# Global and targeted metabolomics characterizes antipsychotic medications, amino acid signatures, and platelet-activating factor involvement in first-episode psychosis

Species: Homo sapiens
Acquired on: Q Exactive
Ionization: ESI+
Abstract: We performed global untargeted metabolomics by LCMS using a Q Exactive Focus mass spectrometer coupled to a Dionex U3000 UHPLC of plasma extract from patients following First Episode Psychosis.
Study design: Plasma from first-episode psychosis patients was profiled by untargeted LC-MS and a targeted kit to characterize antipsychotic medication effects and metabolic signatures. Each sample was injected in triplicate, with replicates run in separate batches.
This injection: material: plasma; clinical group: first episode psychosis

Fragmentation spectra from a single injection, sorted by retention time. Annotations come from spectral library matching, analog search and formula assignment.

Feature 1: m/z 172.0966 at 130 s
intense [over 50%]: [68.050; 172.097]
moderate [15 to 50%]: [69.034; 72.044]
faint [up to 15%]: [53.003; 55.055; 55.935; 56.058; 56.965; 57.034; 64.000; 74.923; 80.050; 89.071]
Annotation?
Ion formula C8H14NO3+; adduct and structure open. Estimated probability 0.99.
Peak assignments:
m/z 172.097 C8H14NO3+ precursor
m/z 80.050 C5H6N+ (C3H8O3 lost)
m/z 72.044 C3H6NO+ (C5H8O2 lost)
m/z 69.034 C4H5O+ (C4H9NO2 lost)
m/z 68.050 C4H6N+ (C4H8O3 lost)
m/z 57.034 C3H5O+ (C5H9NO2 lost)
m/z 55.055 C4H7+ (C4H7NO3 lost)
m/z 53.003 C3HO+ (C5H13NO2 lost)

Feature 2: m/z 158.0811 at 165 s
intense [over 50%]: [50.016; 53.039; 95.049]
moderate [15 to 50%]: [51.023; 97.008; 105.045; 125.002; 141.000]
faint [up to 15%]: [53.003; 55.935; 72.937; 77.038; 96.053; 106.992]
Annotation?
Ion formula C7H12NO3+; adduct and structure open. Estimated probability 0.97.
Peak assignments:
m/z 95.049 C6H7O+ (CH5NO2 lost)
m/z 77.038 C6H5+ (CH7NO3 lost)
m/z 53.039 C4H5+ (C3H7NO3 lost)
m/z 53.003 C3HO+ (C4H11NO2 lost)
m/z 51.023 C4H3+ (C3H9NO3 lost)
m/z 50.016 C4H2+•

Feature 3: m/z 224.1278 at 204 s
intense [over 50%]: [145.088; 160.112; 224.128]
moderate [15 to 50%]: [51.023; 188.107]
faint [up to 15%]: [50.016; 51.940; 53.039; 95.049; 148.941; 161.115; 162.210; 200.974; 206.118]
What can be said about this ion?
Ion formula C12H18NO3+; adduct and structure open. Estimated probability 0.99.
Peak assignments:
m/z 224.128 C12H18NO3+ precursor
m/z 206.118 C12H16NO2+ (H2O lost)
m/z 188.107 C12H14NO+ (2 H2O lost)
m/z 160.112 C11H14N+ (CH2O2 + H2O lost)
m/z 145.088 C10H11N+•
m/z 95.049 C6H7O+ (C6H11NO2 lost)
m/z 53.039 C4H5+ (C8H13NO3 lost)
m/z 51.023 C4H3+ (C8H15NO3 lost)
m/z 50.016 C4H2+•

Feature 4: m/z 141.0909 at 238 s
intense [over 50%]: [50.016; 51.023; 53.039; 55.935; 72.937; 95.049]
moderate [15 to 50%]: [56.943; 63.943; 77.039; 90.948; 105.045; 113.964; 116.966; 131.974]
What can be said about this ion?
Ion formula C8H13O2+; adduct and structure open. Estimated probability 0.99.
Peak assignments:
m/z 95.049 C6H7O+ (C2H6O lost)
m/z 77.039 C6H5+ (C2H8O2 lost)
m/z 53.039 C4H5+ (C4H8O2 lost)
m/z 51.023 C4H3+ (C4H10O2 lost)
m/z 50.016 C4H2+•

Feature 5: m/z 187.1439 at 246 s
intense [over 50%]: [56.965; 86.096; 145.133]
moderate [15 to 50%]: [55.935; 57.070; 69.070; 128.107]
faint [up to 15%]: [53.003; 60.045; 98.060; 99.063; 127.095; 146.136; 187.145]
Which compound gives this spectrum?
C9H19N2O2+; most likely C9H18N2O2 as [M+H]+. No structure assigned. Estimated probability 0.92.
Peak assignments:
m/z 187.145 C9H19N2O2+ precursor
m/z 145.133 C7H17N2O+ (C2H2O lost)
m/z 128.107 C7H14NO+ (C2H5NO lost)
m/z 98.060 C5H8NO+ (C4H11NO lost)
m/z 86.096 C5H12N+ (C4H7NO2 lost)
m/z 69.070 C5H9+ (C4H10N2O2 lost)
m/z 60.045 C2H6NO+ (C7H13NO lost)
m/z 57.070 C4H9+ (C5H10N2O2 lost)
m/z 53.003 C3HO+ (C6H18N2O lost)
Chance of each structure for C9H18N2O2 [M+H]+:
N-(5-acetamidopentyl)acetamide, CC(=O)NCCCCCNC(C)=O 33%
other 67%

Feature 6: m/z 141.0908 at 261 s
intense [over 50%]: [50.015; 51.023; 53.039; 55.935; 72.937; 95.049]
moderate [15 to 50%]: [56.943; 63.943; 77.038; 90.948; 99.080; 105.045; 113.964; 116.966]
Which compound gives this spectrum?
Ion formula C8H13O2+; adduct and structure open. Estimated probability 0.99.
Peak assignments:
m/z 99.080 C6H11O+ (C2H2O lost)
m/z 95.049 C6H7O+ (C2H6O lost)
m/z 77.038 C6H5+ (C2H8O2 lost)
m/z 53.039 C4H5+ (C4H8O2 lost)
m/z 51.023 C4H3+ (C4H10O2 lost)
m/z 50.015 C4H2+•

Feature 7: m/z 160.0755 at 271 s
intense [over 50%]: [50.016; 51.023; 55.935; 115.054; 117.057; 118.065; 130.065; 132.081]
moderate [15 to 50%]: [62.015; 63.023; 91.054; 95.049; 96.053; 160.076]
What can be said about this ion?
C10H10NO+; most likely C10H9NO as [M+H]+. No structure assigned. Estimated probability 0.92.
Peak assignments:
m/z 160.076 C10H10NO+ precursor
m/z 132.081 C9H10N+ (CO lost)
m/z 130.065 C9H8N+ (CH2O lost)
m/z 118.065 C8H8N+ (C2H2O lost)
m/z 117.057 C8H7N+•
m/z 115.054 C9H7+ (CH3NO lost)
m/z 95.049 C6H7O+ (C4H3N lost)
m/z 91.054 C7H7+ (C3H3NO lost)
m/z 63.023 C5H3+ (C5H7NO lost)
m/z 51.023 C4H3+ (C6H7NO lost)
m/z 50.016 C4H2+•
Chance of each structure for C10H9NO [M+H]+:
Indole-3-acetaldehyde, O=CCc1c[nH]c2ccccc12 12%
other 88%

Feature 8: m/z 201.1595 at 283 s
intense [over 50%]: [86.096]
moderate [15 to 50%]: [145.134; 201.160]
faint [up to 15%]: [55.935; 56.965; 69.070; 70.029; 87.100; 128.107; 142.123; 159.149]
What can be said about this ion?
Level 3: C10H20N2O2 | [M+H]+ | N(CCCCCNC(C)=O)C(=O)CC or isomer.
Peak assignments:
m/z 201.160 C10H21N2O2+ precursor
m/z 159.149 C8H19N2O+ (C2H2O lost)
m/z 145.134 C7H17N2O+ (C3H4O lost)
m/z 142.123 C8H16NO+ (C2H5NO lost)
m/z 128.107 C7H14NO+ (C3H7NO lost)
m/z 86.096 C5H12N+ (C5H9NO2 lost)
m/z 69.070 C5H9+ (C5H12N2O2 lost)

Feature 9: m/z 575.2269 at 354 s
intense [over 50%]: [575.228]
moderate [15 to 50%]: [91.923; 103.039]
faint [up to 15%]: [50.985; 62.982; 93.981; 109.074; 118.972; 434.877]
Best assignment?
No annotation.

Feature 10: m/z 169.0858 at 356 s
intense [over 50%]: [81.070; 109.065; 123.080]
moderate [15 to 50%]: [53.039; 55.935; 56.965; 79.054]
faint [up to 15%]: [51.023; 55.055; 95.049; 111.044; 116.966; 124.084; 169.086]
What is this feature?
C9H13O3+; most likely C9H12O3 as [M+H]+. No structure assigned. Estimated probability 0.95.
Peak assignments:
m/z 169.086 C9H13O3+ precursor
m/z 123.080 C8H11O+ (CH2O2 lost)
m/z 111.044 C6H7O2+ (C3H6O lost)
m/z 109.065 C7H9O+ (C2H4O2 lost)
m/z 95.049 C6H7O+ (C3H6O2 lost)
m/z 81.070 C6H9+ (C3H4O3 lost)
m/z 79.054 C6H7+ (C3H6O3 lost)
m/z 55.055 C4H7+ (C5H6O3 lost)
m/z 53.039 C4H5+ (C5H8O3 lost)
m/z 51.023 C4H3+ (C5H10O3 lost)

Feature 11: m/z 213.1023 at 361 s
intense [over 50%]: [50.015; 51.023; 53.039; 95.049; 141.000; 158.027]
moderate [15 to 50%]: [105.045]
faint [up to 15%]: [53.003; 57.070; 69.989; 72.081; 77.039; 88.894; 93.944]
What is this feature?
Best ion formula, uncertain: C13H13N2O+. Estimated probability 0.51.
Peak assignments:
m/z 105.045 C6H5N2+ (C7H8O lost)
m/z 95.049 C6H7O+ (C7H6N2 lost)
m/z 77.039 C6H5+ (C7H8N2O lost)
m/z 53.039 C4H5+ (C9H8N2O lost)
m/z 51.023 C4H3+ (C9H10N2O lost)
m/z 50.015 C4H2+•
Chance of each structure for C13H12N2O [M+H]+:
1,3-Diphenylurea, O=C(Nc1ccccc1)Nc1ccccc1 23%
other 77%

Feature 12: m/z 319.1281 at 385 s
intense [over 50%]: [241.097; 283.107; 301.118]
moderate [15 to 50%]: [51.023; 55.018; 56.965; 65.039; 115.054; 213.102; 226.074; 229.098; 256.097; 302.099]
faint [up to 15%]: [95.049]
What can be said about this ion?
C16H19N2O5+; most likely C16H18N2O5 as [M+H]+. No structure assigned. Estimated probability 0.95.
Peak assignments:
m/z 301.118 C16H17N2O4+ (H2O lost)
m/z 283.107 C16H15N2O3+ (2 H2O lost)
m/z 256.097 C15H14NO3+ (CH5NO2 lost)
m/z 241.097 C14H13N2O2+ (C2H6O3 lost)
m/z 229.098 C13H13N2O2+ (C3H6O3 lost)
m/z 226.074 C13H10N2O2+•
m/z 213.102 C13H13N2O+ (C3H6O4 lost)
m/z 115.054 C9H7+
m/z 95.049 C6H7O+
m/z 65.039 C5H5+
m/z 55.018 C3H3O+
m/z 51.023 C4H3+
Chance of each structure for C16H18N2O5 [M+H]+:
C=CC1=C(C)C(=O)NC1(O)C=C1NC(=O)C(CCC(=O)O)=C1C 7%
C=CC1=C(C)C(O)(C=C2NC(=O)C(CCC(=O)O)=C2C)NC1=O 4%
other 89%

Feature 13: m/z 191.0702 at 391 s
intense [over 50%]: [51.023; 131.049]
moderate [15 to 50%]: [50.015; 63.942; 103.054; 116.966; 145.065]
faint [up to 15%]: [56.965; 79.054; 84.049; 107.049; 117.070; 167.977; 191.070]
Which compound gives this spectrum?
Ion formula C11H11O3+; adduct and structure open. Estimated probability 0.96.
Peak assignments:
m/z 191.070 C11H11O3+ precursor
m/z 145.065 C10H9O+ (CH2O2 lost)
m/z 131.049 C9H7O+ (C2H4O2 lost)
m/z 117.070 C9H9+ (C2H2O3 lost)
m/z 107.049 C7H7O+ (C4H4O2 lost)
m/z 103.054 C8H7+ (C3H4O3 lost)
m/z 79.054 C6H7+ (C5H4O3 lost)
m/z 51.023 C4H3+ (C7H8O3 lost)
m/z 50.015 C4H2+•

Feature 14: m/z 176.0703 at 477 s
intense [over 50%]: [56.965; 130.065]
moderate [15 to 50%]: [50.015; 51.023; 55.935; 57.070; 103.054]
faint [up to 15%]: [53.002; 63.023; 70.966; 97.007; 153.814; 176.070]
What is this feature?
C10H10NO2+; most likely C10H9NO2 as [M+H]+. No structure assigned. Estimated probability 0.98.
Peak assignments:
m/z 176.070 C10H10NO2+ precursor
m/z 130.065 C9H8N+ (CH2O2 lost)
m/z 103.054 C8H7+ (C2H3NO2 lost)
m/z 63.023 C5H3+ (C5H7NO2 lost)
m/z 53.002 C3HO+ (C7H9NO lost)
m/z 51.023 C4H3+ (C6H7NO2 lost)
m/z 50.015 C4H2+•
Chance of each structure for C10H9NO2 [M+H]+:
Indole-3-acetic acid, O=C(O)Cc1c[nH]c2ccccc12 39%
other 61%

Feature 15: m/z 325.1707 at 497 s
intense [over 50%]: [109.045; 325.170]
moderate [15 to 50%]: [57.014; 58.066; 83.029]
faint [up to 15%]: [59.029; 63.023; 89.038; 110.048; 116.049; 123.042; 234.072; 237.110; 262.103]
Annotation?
[M+H]+ of C20H21FN2O. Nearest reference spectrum Citalopram, CN(C)CCCC1(c2ccc(F)cc2)OCc2cc(C#N)ccc21; the fit is partial, so an isomer is as likely. Compound class: Benzene and substituted derivatives.
Peak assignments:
m/z 325.170 C20H22FN2O+ precursor
m/z 262.103 C18H13FN+ (C2H9NO lost)
m/z 116.049 C8H6N+
m/z 109.045 C7H6F+
m/z 89.038 C7H5+
m/z 83.029 C5H4F+

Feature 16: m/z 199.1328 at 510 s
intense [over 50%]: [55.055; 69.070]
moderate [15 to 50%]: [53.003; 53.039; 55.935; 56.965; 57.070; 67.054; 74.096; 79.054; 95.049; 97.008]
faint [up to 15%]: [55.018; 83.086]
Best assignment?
Ion formula C11H19O3+; adduct and structure open. Estimated probability 0.99.
Peak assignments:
m/z 95.049 C6H7O+ (C5H12O2 lost)
m/z 83.086 C6H11+ (C5H8O3 lost)
m/z 79.054 C6H7+ (C5H12O3 lost)
m/z 69.070 C5H9+ (C6H10O3 lost)
m/z 67.054 C5H7+ (C6H12O3 lost)
m/z 57.070 C4H9+ (C7H10O3 lost)
m/z 55.055 C4H7+ (C7H12O3 lost)
m/z 55.018 C3H3O+ (C8H16O2 lost)
m/z 53.039 C4H5+ (C7H14O3 lost)
m/z 53.003 C3HO+ (C8H18O2 lost)

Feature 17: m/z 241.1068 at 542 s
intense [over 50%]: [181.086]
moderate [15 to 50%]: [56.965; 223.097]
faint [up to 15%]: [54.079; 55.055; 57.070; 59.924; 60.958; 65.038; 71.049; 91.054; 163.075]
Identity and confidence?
C12H17O5+; most likely C12H16O5 as [M+H]+. No structure assigned. Estimated probability 0.99.
Peak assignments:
m/z 223.097 C12H15O4+ (H2O lost)
m/z 181.086 C10H13O3+ (C2H4O2 lost)
m/z 163.075 C10H11O2+ (C2H6O3 lost)
m/z 91.054 C7H7+ (C5H10O5 lost)
m/z 71.049 C4H7O+ (C8H10O4 lost)
m/z 65.038 C5H5+ (C7H12O5 lost)
m/z 57.070 C4H9+ (C8H8O5 lost)
m/z 55.055 C4H7+ (C8H10O5 lost)
Chance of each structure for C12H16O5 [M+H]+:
CMPF, CCCc1oc(CCC(=O)O)c(C(=O)O)c1C 23%
2-carboxyethyl-5-furanpentanoic acid, O=C(O)CCCCc1ccc(CCC(=O)O)o1 5%
4-[2-(2-carboxyethyl)-4-methylfuran-3-yl]butanoic acid, Cc1coc(CCC(=O)O)c1CCCC(=O)O 4%
3,4-dimethyl-5-carboxyethyl-2-furanpropanoic acid, Cc1c(CCC(=O)O)oc(CCC(=O)O)c1C 4%
other 64%

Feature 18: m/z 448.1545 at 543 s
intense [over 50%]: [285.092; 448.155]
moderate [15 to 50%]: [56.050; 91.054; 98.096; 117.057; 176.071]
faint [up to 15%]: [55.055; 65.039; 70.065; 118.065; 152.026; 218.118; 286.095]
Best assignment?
[M+H]+ of C23H27Cl2N3O2. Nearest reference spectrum Aripiprazole, OC1=Nc2cc(OCCCCN3CCN(c4cccc(Cl)c4Cl)CC3)ccc2CC1; the fit is partial, so an isomer is as likely. Belongs to Organoheterocyclic compounds > Diazinanes.
Peak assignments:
m/z 448.155 C23H28Cl2N3O2+ precursor
m/z 285.092 C14H19Cl2N2+ (C9H9NO2 lost)
m/z 218.118 C13H16NO2+
m/z 176.071 C10H10NO2+
m/z 152.026 C8H7ClN+
m/z 118.065 C8H8N+
m/z 117.057 C8H7N+•
m/z 98.096 C6H12N+
m/z 91.054 C7H7+
m/z 70.065 C4H8N+
m/z 56.050 C3H6N+
m/z 55.055 C4H7+

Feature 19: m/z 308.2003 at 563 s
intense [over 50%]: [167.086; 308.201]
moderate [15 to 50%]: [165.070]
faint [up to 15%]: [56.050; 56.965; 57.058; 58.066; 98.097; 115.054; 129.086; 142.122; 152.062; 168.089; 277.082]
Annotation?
Ion formula C21H26NO+; adduct and structure open. Class: Benzene and substituted derivatives. Estimated probability 1.00.
Peak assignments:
m/z 308.201 C21H26NO+ precursor
m/z 167.086 C13H11+ (C8H15NO lost)
m/z 165.070 C13H9+ (C8H17NO lost)
m/z 142.122 C8H16NO+ (C13H10 lost)
m/z 115.054 C9H7+ (C12H19NO lost)
m/z 98.097 C6H12N+
m/z 58.066 C3H8N+
m/z 56.050 C3H6N+

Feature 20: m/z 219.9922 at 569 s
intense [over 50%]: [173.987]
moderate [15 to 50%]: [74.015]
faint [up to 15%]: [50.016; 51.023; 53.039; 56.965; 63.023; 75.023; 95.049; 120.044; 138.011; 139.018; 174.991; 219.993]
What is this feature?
C8H8Cl2NO2+; most likely C8H7Cl2NO2 as [M+H]+. No structure assigned. Estimated probability 1.00.
Peak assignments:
m/z 219.993 C8H8Cl2NO2+ precursor
m/z 173.987 C7H6Cl2N+ (CH2O2 lost)
m/z 138.011 C7H5ClN+ (CH3ClO2 lost)
m/z 120.044 C7H6NO+ (CH2Cl2O lost)
m/z 95.049 C6H7O+ (C2HCl2NO lost)
m/z 63.023 C5H3+ (C3H5Cl2NO2 lost)
m/z 51.023 C4H3+ (C4H5Cl2NO2 lost)
m/z 50.016 C4H2+•
Chance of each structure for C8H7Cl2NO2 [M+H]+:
2-(2,6-dichloroanilino)acetic acid, O=C(O)CNc1c(Cl)cccc1Cl 21%
2-(2,3-dichloroanilino)acetic acid, O=C(O)CNc1cccc(Cl)c1Cl 10%
other 69%

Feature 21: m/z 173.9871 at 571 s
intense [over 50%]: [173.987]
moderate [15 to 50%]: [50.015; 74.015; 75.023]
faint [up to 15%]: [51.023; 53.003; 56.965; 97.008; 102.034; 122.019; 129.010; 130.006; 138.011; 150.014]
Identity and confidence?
Ion formula C7H6Cl2N+; adduct and structure open. May be an in-source fragment. Estimated probability 0.98.
Peak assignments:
m/z 173.987 C7H6Cl2N+ precursor
m/z 138.011 C7H5ClN+ (HCl lost)
m/z 51.023 C4H3+ (C3H3Cl2N lost)
m/z 50.015 C4H2+•

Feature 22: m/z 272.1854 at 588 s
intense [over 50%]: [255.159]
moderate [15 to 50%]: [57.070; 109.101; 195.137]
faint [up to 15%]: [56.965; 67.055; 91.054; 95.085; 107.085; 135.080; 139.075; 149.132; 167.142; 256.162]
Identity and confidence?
Ion formula C14H26NO4+; adduct and structure open. Estimated probability 1.00.
Peak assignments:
m/z 255.159 C14H23O4+ (NH3 lost)
m/z 195.137 C12H19O2+ (C2H7NO2 lost)
m/z 167.142 C11H19O+ (C3H7NO3 lost)
m/z 149.132 C11H17+ (C3H9NO4 lost)
m/z 139.075 C8H11O2+ (C6H15NO2 lost)
m/z 135.080 C9H11O+ (C5H15NO3 lost)
m/z 109.101 C8H13+ (C6H13NO4 lost)
m/z 107.085 C8H11+ (C6H15NO4 lost)
m/z 95.085 C7H11+ (C7H15NO4 lost)
m/z 91.054 C7H7+ (C7H19NO4 lost)
m/z 67.055 C5H7+
m/z 57.070 C4H9+

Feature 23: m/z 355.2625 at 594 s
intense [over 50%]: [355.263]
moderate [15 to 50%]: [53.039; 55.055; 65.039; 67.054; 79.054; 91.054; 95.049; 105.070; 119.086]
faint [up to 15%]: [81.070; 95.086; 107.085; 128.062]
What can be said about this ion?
Ion formula C24H35O2+; adduct and structure open. Class: Steroids and steroid derivatives. Estimated probability 0.99.
Peak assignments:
m/z 355.263 C24H35O2+ precursor
m/z 128.062 C10H8+•
m/z 119.086 C9H11+
m/z 107.085 C8H11+
m/z 105.070 C8H9+
m/z 95.086 C7H11+
m/z 95.049 C6H7O+
m/z 91.054 C7H7+
m/z 81.070 C6H9+
m/z 79.054 C6H7+
m/z 67.054 C5H7+
m/z 65.039 C5H5+
m/z 55.055 C4H7+
m/z 53.039 C4H5+

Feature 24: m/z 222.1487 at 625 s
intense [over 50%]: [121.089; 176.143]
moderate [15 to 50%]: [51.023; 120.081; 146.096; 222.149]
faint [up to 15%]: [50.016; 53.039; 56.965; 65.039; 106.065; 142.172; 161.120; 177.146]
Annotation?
Ion formula C13H20NO2+; adduct and structure open. Class: Carboxylic acids and derivatives. Estimated probability 1.00.
Peak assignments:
m/z 222.149 C13H20NO2+ precursor
m/z 176.143 C12H18N+ (CH2O2 lost)
m/z 146.096 C10H12N+ (C3H8O2 lost)
m/z 121.089 C8H11N+•
m/z 120.081 C8H10N+ (C5H10O2 lost)
m/z 106.065 C7H8N+ (C6H12O2 lost)
m/z 65.039 C5H5+ (C8H15NO2 lost)
m/z 53.039 C4H5+ (C9H15NO2 lost)
m/z 51.023 C4H3+ (C9H17NO2 lost)

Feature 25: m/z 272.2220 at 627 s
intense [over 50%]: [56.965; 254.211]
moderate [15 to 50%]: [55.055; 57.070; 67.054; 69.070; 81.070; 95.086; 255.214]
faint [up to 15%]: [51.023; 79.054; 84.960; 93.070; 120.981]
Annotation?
Ion formula C15H30NO3+; adduct and structure open. Estimated probability 1.00.
Peak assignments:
m/z 254.211 C15H28NO2+ (H2O lost)
m/z 95.086 C7H11+ (C8H19NO3 lost)
m/z 93.070 C7H9+ (C8H21NO3 lost)
m/z 81.070 C6H9+ (C9H21NO3 lost)
m/z 79.054 C6H7+ (C9H23NO3 lost)
m/z 69.070 C5H9+
m/z 67.054 C5H7+
m/z 57.070 C4H9+
m/z 55.055 C4H7+
m/z 51.023 C4H3+

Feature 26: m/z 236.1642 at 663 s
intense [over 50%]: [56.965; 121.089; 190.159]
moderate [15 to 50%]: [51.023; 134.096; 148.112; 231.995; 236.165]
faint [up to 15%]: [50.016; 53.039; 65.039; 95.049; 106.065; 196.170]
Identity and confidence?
C14H22NO2+; most likely C14H21NO2 as [M+H]+. No structure assigned. Class: Carboxylic acids and derivatives. Estimated probability 0.96.
Peak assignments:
m/z 236.165 C14H22NO2+ precursor
m/z 190.159 C13H20N+ (CH2O2 lost)
m/z 148.112 C10H14N+ (C4H8O2 lost)
m/z 134.096 C9H12N+ (C5H10O2 lost)
m/z 121.089 C8H11N+•
m/z 106.065 C7H8N+ (C7H14O2 lost)
m/z 95.049 C6H7O+ (C8H15NO lost)
m/z 65.039 C5H5+ (C9H17NO2 lost)
m/z 53.039 C4H5+ (C10H17NO2 lost)
m/z 51.023 C4H3+ (C10H19NO2 lost)
Chance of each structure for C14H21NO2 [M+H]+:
2-(2,6-dimethylanilino)-4-methylpentanoic acid, Cc1cccc(C)c1NC(CC(C)C)C(=O)O 24%
2-(3,5-dimethylanilino)-4-methylpentanoic acid, Cc1cc(C)cc(NC(CC(C)C)C(=O)O)c1 4%
other 72%

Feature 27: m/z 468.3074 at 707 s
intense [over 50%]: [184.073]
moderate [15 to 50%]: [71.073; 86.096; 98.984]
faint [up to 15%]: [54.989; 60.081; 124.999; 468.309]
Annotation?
[M+H]+ of C22H46NO7P. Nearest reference: LPC 14:0; the fit is partial. Compound class: lysophosphatidylcholine.
Peak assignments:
m/z 468.309 C22H47NO7P+ precursor
m/z 184.073 C5H15NO4P+
m/z 124.999 C2H6O4P+
m/z 98.984 H4O4P+
m/z 86.096 C5H12N+
m/z 60.081 C3H10N+

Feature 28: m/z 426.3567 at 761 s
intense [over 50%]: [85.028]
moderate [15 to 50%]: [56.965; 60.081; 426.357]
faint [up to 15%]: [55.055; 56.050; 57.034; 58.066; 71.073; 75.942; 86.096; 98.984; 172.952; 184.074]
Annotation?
Ion formula C25H48NO4+; adduct and structure open. Class: Fatty Acyls. Estimated probability 1.00.
Peak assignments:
m/z 426.357 C25H48NO4+ precursor
m/z 86.096 C5H12N+
m/z 85.028 C4H5O2+
m/z 60.081 C3H10N+
m/z 56.050 C3H6N+
m/z 55.055 C4H7+

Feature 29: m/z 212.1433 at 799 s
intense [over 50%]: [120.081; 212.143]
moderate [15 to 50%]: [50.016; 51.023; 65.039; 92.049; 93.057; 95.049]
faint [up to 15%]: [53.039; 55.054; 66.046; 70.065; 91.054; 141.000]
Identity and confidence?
Ion formula C15H18N+; adduct and structure open. Class: Benzene and substituted derivatives. Estimated probability 0.99.
Peak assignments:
m/z 212.143 C15H18N+ precursor
m/z 120.081 C8H10N+ (C7H8 lost)
m/z 93.057 C6H7N+•
m/z 92.049 C6H6N+ (C9H12 lost)
m/z 91.054 C7H7+ (C8H11N lost)
m/z 70.065 C4H8N+ (C11H10 lost)
m/z 65.039 C5H5+ (C10H13N lost)
m/z 55.054 C4H7+ (C11H11N lost)
m/z 53.039 C4H5+ (C11H13N lost)
m/z 51.023 C4H3+ (C11H15N lost)
m/z 50.016 C4H2+•

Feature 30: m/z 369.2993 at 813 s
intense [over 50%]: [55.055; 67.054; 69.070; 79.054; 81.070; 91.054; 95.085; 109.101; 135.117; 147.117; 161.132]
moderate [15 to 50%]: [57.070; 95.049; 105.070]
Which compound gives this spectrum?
Ion formula C22H41O4+; adduct and structure open. Estimated probability 0.95.
Peak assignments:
m/z 161.132 C12H17+
m/z 147.117 C11H15+
m/z 135.117 C10H15+
m/z 109.101 C8H13+
m/z 105.070 C8H9+
m/z 95.085 C7H11+
m/z 95.049 C6H7O+
m/z 91.054 C7H7+
m/z 81.070 C6H9+
m/z 79.054 C6H7+
m/z 69.070 C5H9+
m/z 67.054 C5H7+
m/z 57.070 C4H9+
m/z 55.055 C4H7+

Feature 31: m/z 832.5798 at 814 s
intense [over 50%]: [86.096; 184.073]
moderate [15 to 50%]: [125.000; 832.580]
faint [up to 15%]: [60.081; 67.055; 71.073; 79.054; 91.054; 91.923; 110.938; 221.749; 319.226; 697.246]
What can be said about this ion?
Ion formula C46H84NNaO8P+; adduct and structure open. Class: Glycerophospholipids. This ion alone may not settle the call. Estimated probability 0.96.
Peak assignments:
m/z 832.580 C46H84NNaO8P+ precursor
m/z 319.226 C20H31O3+
m/z 91.054 C7H7+
m/z 86.096 C5H12N+
m/z 79.054 C6H7+
m/z 67.055 C5H7+
m/z 60.081 C3H10N+

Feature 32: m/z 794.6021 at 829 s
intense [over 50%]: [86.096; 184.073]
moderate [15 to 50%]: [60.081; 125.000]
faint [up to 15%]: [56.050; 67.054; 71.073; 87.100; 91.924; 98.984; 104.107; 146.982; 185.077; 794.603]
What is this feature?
Lipid PC O-38:5 (C46H84NO7P, [M+H]+); chains and positions are not fixed. Estimated probability 0.92.
Peak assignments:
m/z 794.603 C46H85NO7P+ precursor
m/z 184.073 C5H15NO4P+
m/z 125.000 C2H6O4P+
m/z 104.107 C5H14NO+
m/z 98.984 H4O4P+
m/z 86.096 C5H12N+
m/z 60.081 C3H10N+

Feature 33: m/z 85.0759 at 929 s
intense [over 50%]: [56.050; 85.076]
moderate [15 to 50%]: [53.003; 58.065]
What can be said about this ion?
Ion formula C4H9N2+; adduct and structure open. Estimated probability 0.99.
Peak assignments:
m/z 85.076 C4H9N2+ precursor
m/z 58.065 C3H8N+ (HCN lost)
m/z 56.050 C3H6N+ (CH3N lost)

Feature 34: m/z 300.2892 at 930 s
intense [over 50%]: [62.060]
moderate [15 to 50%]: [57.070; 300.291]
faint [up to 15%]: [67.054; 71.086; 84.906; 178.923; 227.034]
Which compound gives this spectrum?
[M+H]+ of NAE 16:0, C18H37NO2 (rule-based lipid annotation).
Peak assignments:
m/z 300.291 C18H38NO2+ precursor
m/z 71.086 C5H11+
m/z 67.054 C5H7+
m/z 62.060 C2H8NO+
m/z 57.070 C4H9+
